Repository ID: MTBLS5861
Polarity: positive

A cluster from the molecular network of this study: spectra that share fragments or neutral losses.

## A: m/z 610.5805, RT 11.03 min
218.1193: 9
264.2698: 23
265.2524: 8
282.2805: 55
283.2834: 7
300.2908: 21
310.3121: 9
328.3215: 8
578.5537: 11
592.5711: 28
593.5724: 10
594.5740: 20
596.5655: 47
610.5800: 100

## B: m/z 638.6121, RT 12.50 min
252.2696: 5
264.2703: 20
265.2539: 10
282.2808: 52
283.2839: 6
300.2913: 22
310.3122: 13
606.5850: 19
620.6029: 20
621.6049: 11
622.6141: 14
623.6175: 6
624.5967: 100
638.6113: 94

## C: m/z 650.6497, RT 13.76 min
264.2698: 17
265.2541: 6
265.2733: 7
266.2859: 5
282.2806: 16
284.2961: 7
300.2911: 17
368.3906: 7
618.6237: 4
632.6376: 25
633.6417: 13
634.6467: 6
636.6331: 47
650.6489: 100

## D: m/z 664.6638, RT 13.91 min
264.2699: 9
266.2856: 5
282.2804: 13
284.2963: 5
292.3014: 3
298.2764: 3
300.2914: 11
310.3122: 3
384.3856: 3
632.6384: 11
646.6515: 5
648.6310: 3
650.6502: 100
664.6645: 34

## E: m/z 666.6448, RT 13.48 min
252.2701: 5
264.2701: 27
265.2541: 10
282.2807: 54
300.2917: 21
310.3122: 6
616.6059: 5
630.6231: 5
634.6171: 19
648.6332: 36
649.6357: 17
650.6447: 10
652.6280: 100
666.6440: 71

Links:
E - C: 15.9951 (+O)
D - C: 14.0141 (+CH2)
E - B: 28.0327 (+C2H4)
E - A: 56.0643 (+C4H8)

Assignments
C: ceramide; Cer 18:1;O2/24:0; C42H83NO3; [M+H]+.
E: Ion formula C42H84NO4+; adduct and structure open.
D: Tentative composition C43H86NO3+. Class: Sphingolipids.
B: Ion formula C40H80NO4+; adduct and structure open.
A: Ion formula C38H76NO4+; adduct and structure open. Class: Sphingolipids.
